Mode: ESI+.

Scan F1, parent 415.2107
[93.070,215] (C7H9+)
[95.086,207] (C7H11+)
[107.086,260] (C8H11+)
[119.086,309] (C9H11+)
[121.101,223]
[133.102,235]
[173.095,195]
[397.201,236] (C24H29O5+ loss of H2O)
[397.246,224]
[415.210,1000] (precursor)
-> Composition C24H31O6+; not identified further. Elutes at 8.6 min.

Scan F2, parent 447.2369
[93.070,782] (C7H9+)
[95.086,887] (C7H11+)
[107.086,985] (C8H11+)
[109.065,820] (C7H9O+)
[119.086,1000] (C9H11+)
[121.101,886]
[145.101,849]
[149.096,814]
[159.117,884]
[429.229,879]
-> Composition C25H35O7+; not identified further. Elutes at 8.7 min.

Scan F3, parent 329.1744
[107.086,140] (C8H11+)
[175.075,161] (C11H11O2+)
[237.164,194] (C18H21+ loss of C2H4O4)
[251.143,135] (C18H19O+ loss of C2H6O3)
[255.138,141] (C17H19O2+ loss of C3H6O2)
[255.174,134] (C18H23O+ loss of C2H2O3)
[269.154,233] (C18H21O2+ loss of C2H4O2)
[283.169,421] (C19H23O2+ loss of CH2O2)
[311.164,383] (C20H23O3+ loss of H2O)
[329.174,1000] (precursor)
-> Composition C20H25O4+; not identified further. Elutes at 8.7 min.

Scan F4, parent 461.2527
[93.071,791] (C7H9+)
[95.086,991] (C7H11+)
[107.086,1000] (C8H11+)
[119.086,816] (C9H11+)
[121.101,963]
[133.101,959]
[135.080,788]
[145.101,783]
[147.117,761] (C11H15+)
[173.096,746]
-> Composition C26H37O7+; not identified further. Elutes at 8.8 min.

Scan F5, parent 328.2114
[149.096,349]
[191.107,158]
[201.164,224]
[229.159,582] (C16H21O+ loss of CH9NO4)
[247.169,433] (C16H23O2+ loss of CH7NO3)
[257.153,282] (C17H21O2+ loss of H9NO3)
[265.180,154] (C16H25O3+ loss of CH5NO2)
[275.164,1000] (C17H23O3+ loss of 2 H2O + NH3)
[293.175,652] (C17H25O4+ loss of H2O + NH3)
[311.185,443] (C17H27O5+ loss of NH3)
-> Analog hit: Isolactarorufin | CC1(C)CC2C(C1)C(C)(O)C13CC1(COC3=O)C2O | [M+NH4]+ | delta +44.0262 | +C2H4O. Likely C17H26O5, observed as [M+NH4]+. The scaffold is a hypothesis. Elutes at 8.9 min.

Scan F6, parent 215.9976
[117.057,338] (C8H7N+•)
[118.065,23]
[137.015,33]
[152.026,221] (C8H7ClN+ loss of CHClO)
[153.034,262] (C8H8ClN+•)
[170.976,22]
[172.992,161] (C8H7Cl2+ loss of HNCO)
[188.003,1000] (C8H8Cl2N+ loss of CO)
[215.998,139] (precursor)
-> Composition C9H8Cl2NO+; not identified further. Elutes at 9.0 min.

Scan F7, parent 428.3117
[107.086,83] (C8H11+)
[109.102,85] (C8H13+)
[121.101,94]
[184.170,305] (C11H22NO+)
[200.071,128] (C12H10NO2+)
[212.164,936] (C12H22NO2+)
[217.155,354] (C10H21N2O3+)
[311.233,1000] (C17H31N2O3+)
[379.173,127]
[393.188,97]
-> Ion C22H42N3O5+, likely [M+H]+ of C22H41N3O5; structure open. Elutes at 9.2 min.

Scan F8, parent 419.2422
[95.086,294] (C7H11+)
[109.101,249] (C8H13+)
[119.086,250] (C9H11+)
[121.101,251]
[133.101,253]
[147.117,227] (C11H15+)
[159.117,230]
[215.143,416] (C15H19O+)
[233.154,1000] (C15H21O2+)
[419.246,237] (precursor)
-> Composition C24H35O6+; not identified further. Elutes at 9.3 min.

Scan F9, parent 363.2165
[107.086,734] (C8H11+)
[119.086,607] (C9H11+)
[121.101,652]
[133.101,573]
[145.101,616]
[203.002,641]
[285.185,694] (C19H25O2+ loss of C2H6O3)
[313.180,532] (C20H25O3+ loss of CH6O2)
[345.206,908] (C21H29O4+ loss of H2O)
[363.217,1000] (precursor)
-> Composition C21H31O5+; not identified further. Elutes at 9.4 min.

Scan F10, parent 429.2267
[95.086,294] (C7H11+)
[107.086,358] (C8H11+)
[119.086,332] (C9H11+)
[121.102,323]
[133.101,340]
[145.101,295]
[149.096,241]
[159.117,244]
[411.212,312]
[429.229,1000] (precursor)
-> Composition C25H33O6+; not identified further. Elutes at 9.4 min.

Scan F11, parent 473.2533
[95.086,560] (C7H11+)
[107.086,582] (C8H11+)
[109.065,455] (C7H9O+)
[109.101,453] (C8H13+)
[119.086,456] (C9H11+)
[121.101,447]
[133.101,459]
[145.101,463]
[159.117,465]
[473.256,1000] (precursor)
-> Composition C27H37O7+; not identified further. Elutes at 9.4 min.

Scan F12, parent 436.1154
[258.032,168] (C14H9ClNO2+)
[286.026,1000] (C15H9ClNO3+)
[318.053,182] (C16H13ClNO4+)
[330.053,76] (C17H13ClNO4+)
[332.068,159] (C17H15ClNO4+)
[346.084,77] (C18H17ClNO4+ loss of C3H6O3)
[362.079,73] (C18H17ClNO5+ loss of C3H6O2)
[390.074,229] (C19H17ClNO6+ loss of C2H6O)
[401.236,59]
[436.117,176] (precursor)
-> Ion C21H23ClNO7+, likely [M+H]+ of C21H22ClNO7; structure open. Likely class: Benzene and substituted derivatives. Elutes at 9.5 min.
Possible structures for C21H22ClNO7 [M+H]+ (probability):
CCOC(=O)c1c(COCC(=O)OC)nc(C)c(C(=O)OC)c1-c1ccccc1Cl (in silico) (0.19)
CCOC(=O)c1c(C)nc(COCC(=O)O)c(C(=O)OCC)c1-c1ccccc1Cl (in silico) (0.03)
something else (0.78)

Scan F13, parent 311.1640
[109.065,39]
[131.086,40]
[145.101,40]
[209.117,244] (C12H17O3+)
[233.153,75]
[237.129,1000] (C17H17O+ loss of C3H6O2)
[251.144,47] (C18H19O+ loss of C2H4O2)
[261.149,88] (C16H21O3+ loss of C4H2)
[279.137,241]
[311.165,156] (precursor)
-> Composition C20H23O3+; not identified further. Elutes at 9.5 min.

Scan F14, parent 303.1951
[119.086,245] (C9H11+)
[159.117,246]
[183.117,307] (C14H15+)
[225.128,332] (C16H17O+ loss of C3H10O2)
[243.138,425] (C16H19O2+ loss of C3H8O)
[257.154,248] (C17H21O2+ loss of C2H6O)
[257.190,414] (C18H25O+ loss of CH2O2)
[285.149,314]
[285.185,632] (C19H25O2+ loss of H2O)
[303.196,1000] (precursor)
-> Composition C19H27O3+; not identified further. Elutes at 9.6 min.

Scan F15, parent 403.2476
[95.086,160] (C7H11+)
[107.086,182] (C8H11+)
[121.102,155]
[133.101,147]
[175.112,188] (C12H15O+)
[215.143,142] (C15H19O+)
[233.154,1000] (C15H21O2+)
[357.243,285] (C23H33O3+ loss of CH2O2)
[385.240,318]
[403.249,193] (precursor)
-> Composition C24H35O5+; not identified further. Elutes at 9.6 min.

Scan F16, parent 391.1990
[95.086,169] (C7H11+)
[107.086,153] (C8H11+)
[119.086,141] (C9H11+)
[121.101,139]
[133.101,144]
[149.024,192] (C8H5O3+)
[170.058,133] (C9H9NNaO+)
[219.150,306] (C13H19N2O+)
[241.131,1000] (C13H18N2NaO+)
[335.137,161] (C18H20N2NaO3+ loss of C4H8)
-> [M+Na]+ of C22H28N2O3: Methoxyfenozide, COc1cccc(C(=O)NN(C(=O)c2cc(C)cc(C)c2)C(C)(C)C)c1C, or an isomer much like it. Elutes at 9.7 min.
Possible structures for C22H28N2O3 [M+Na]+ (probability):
Methoxyfenozide, COc1cccc(C(=O)NN(C(=O)c2cc(C)cc(C)c2)C(C)(C)C)c1C (0.41)
something else (0.59)

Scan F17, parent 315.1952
[119.086,177] (C9H11+)
[121.101,170]
[151.112,220] (C10H15O+)
[213.127,178]
[241.123,165]
[255.138,202]
[255.175,175] (C18H23O+ loss of C2H4O2)
[269.190,383] (C19H25O+ loss of CH2O2)
[297.185,729] (C20H25O2+ loss of H2O)
[315.196,1000] (precursor)
-> Level 3: related to the [M+H]+ ion of 3,8,12,16-tetramethyl-7,18-dioxatricyclo[13.3.0.06,8]octadeca-2,11,15-trien-17-one, CC1=CCCC2(C)OC2CCC(C)=CC2OC(=O)C(C)=C2CC1, with -H2 (-2.0157 Da). Ion C20H27O3+, neutral C20H26O3. The formula is firmer than the structure. Elutes at 9.8 min.

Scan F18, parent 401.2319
[95.086,401] (C7H11+)
[107.086,419] (C8H11+)
[109.101,334] (C8H13+)
[119.086,363] (C9H11+)
[121.101,357]
[133.101,366]
[135.081,335]
[159.117,328]
[383.220,414]
[401.232,1000] (precursor)
-> Composition C24H33O5+; not identified further. Elutes at 9.8 min.

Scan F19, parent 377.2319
[95.086,609] (C7H11+)
[107.086,663] (C8H11+)
[109.065,560] (C7H9O+)
[109.102,621] (C8H13+)
[119.086,664] (C9H11+)
[121.101,611]
[133.101,522]
[159.117,541]
[359.222,885] (C22H31O4+ loss of H2O)
[377.233,1000] (precursor)
-> Ion C22H33O5+, likely [M+H]+ of C22H32O5; structure open. Elutes at 9.8 min.

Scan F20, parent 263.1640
[85.065,203]
[119.086,169] (C9H11+)
[161.096,448]
[179.107,204] (C11H15O2+ loss of C5H8O)
[185.133,148] (C14H17+ loss of C2H6O3)
[189.128,156] (C13H17O+ loss of C3H6O2)
[203.143,383] (C14H19O+ loss of C2H4O2)
[231.138,293] (C15H19O2+ loss of CH4O)
[245.154,421] (C16H21O2+ loss of H2O)
[263.164,1000] (precursor)
-> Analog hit: Terrecyclic Acid | C=C1C(=O)CC2C3CCC(C(=O)O)C12CC3(C)C | [M+H]+ | delta +14.0157 | +CH2. Ion C16H23O3+, neutral C16H22O3. The link is tentative. Elutes at 9.8 min.

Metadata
Source given for the study: environmental samples
Mass spectrometer: Q Exactive
Preparation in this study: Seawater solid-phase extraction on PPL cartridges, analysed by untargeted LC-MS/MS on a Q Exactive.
Extract: PPL solid-phase extraction
Material: coastal sea water DOM
Title: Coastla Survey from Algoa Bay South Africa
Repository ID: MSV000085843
